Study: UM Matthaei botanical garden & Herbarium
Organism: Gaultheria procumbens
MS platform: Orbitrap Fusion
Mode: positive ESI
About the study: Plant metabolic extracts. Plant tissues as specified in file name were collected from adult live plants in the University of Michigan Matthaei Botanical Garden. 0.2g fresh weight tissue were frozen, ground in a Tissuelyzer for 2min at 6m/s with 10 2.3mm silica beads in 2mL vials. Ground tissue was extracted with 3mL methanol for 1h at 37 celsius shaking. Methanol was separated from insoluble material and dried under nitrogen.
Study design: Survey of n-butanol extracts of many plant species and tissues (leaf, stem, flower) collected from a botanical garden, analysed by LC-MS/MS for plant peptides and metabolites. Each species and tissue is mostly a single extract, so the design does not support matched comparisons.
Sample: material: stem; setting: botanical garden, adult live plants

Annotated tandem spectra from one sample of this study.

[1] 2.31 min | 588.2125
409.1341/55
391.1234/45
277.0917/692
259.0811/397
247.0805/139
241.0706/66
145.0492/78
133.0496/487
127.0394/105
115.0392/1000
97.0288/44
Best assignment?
C22H38NO17+; most likely C22H34O17 as [M+NH4]+. No structure assigned. Likely class: Saccharolipids. Estimated probability 0.93.
Annotated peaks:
  409.1341: C16H25O12+
  391.1234: C16H23O11+
  277.0917: C11H17O8+
  259.0811: C11H15O7+
  247.0805: C10H15O7+
  241.0706: C11H13O6+
  145.0492: C6H9O4+
  133.0496: C5H9O4+
  127.0394: C6H7O3+
  115.0392: C5H7O3+
  97.0288: C5H5O2+

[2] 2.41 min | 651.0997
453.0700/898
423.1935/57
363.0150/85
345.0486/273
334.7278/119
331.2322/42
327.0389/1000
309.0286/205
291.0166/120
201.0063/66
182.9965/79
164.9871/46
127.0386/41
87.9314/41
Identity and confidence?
Unassigned.

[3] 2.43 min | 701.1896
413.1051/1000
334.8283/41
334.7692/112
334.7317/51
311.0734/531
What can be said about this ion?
The ion is C28H38NaO19+. Estimated probability 0.97.
Annotated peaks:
  413.1051: C16H22NaO11+
  311.0734: C12H16NaO8+
Ranked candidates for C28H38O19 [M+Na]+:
  Sucrose octaacetate, CC(=O)OCC1OC(OC2(COC(C)=O)OC(COC(C)=O)C(OC(C)=O)C2OC(C)=O)C(OC(C)=O)C(OC(C)=O)C1OC(C)=O, p=0.34
  not listed, p=0.66

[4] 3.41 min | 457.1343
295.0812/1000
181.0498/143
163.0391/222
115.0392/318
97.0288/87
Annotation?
The ion is C20H25O12+. Estimated probability 1.00.
Annotated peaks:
  295.0812: C14H15O7+
  181.0498: C9H9O4+
  163.0391: C9H7O3+
  115.0392: C5H7O3+
  97.0288: C5H5O2+

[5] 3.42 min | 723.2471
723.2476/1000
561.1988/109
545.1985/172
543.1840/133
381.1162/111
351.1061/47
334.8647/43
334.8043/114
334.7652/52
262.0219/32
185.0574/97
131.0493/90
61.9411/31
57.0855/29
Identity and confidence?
The ion is C32H44NaO17+. Estimated probability 0.94.
Annotated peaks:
  723.2476: C32H44NaO17+ (precursor)
  545.1985: C26H34NaO11+
  543.1840: C26H32NaO11+
  185.0574: C10H10NaO2+
  131.0493: C9H7O+

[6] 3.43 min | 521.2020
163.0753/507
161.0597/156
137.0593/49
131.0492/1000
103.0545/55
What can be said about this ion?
The ion is C26H33O11+. Estimated probability 1.00.
Annotated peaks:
  163.0753: C10H11O2+
  161.0597: C10H9O2+
  137.0593: C8H9O2+
  131.0492: C9H7O+
  103.0545: C8H7+

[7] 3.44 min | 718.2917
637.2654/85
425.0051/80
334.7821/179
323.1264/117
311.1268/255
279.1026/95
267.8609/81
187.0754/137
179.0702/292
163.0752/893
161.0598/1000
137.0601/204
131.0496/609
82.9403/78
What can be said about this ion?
C32H48NO17+; most likely C32H44O17 as [M+NH4]+. No structure assigned. Estimated probability 0.95.
Annotated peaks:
  323.1264: C20H19O4+
  311.1268: C19H19O4+
  279.1026: C18H15O3+
  187.0754: C12H11O2+
  179.0702: C10H11O3+
  163.0752: C10H11O2+
  161.0598: C10H9O2+
  137.0601: C8H9O2+
  131.0496: C9H7O+
Ranked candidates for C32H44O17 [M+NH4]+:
  COc1cc(C=CCOC2OC(CO)C(O)C(O)C2O)ccc1OC(CO)C(O)c1ccc(OC2OC(CO)C(O)C(O)C2O)c(OC)c1, p=0.14
  COc1cc(C=CCO)ccc1OC(CO)C(OC1OC(CO)C(O)C(O)C1O)c1ccc(OC2OC(CO)C(O)C(O)C2O)c(OC)c1 (in silico), p=0.03
  not listed, p=0.83

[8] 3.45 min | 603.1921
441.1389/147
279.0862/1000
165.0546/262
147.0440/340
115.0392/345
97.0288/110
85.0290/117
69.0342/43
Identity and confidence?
Tentative composition C26H35O16+. Estimated probability 0.81.
Annotated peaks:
  441.1389: C20H25O11+
  279.0862: C14H15O6+
  165.0546: C9H9O3+
  147.0440: C9H7O2+
  115.0392: C5H7O3+
  97.0288: C5H5O2+
  85.0290: C4H5O2+
  69.0342: C4H5O+
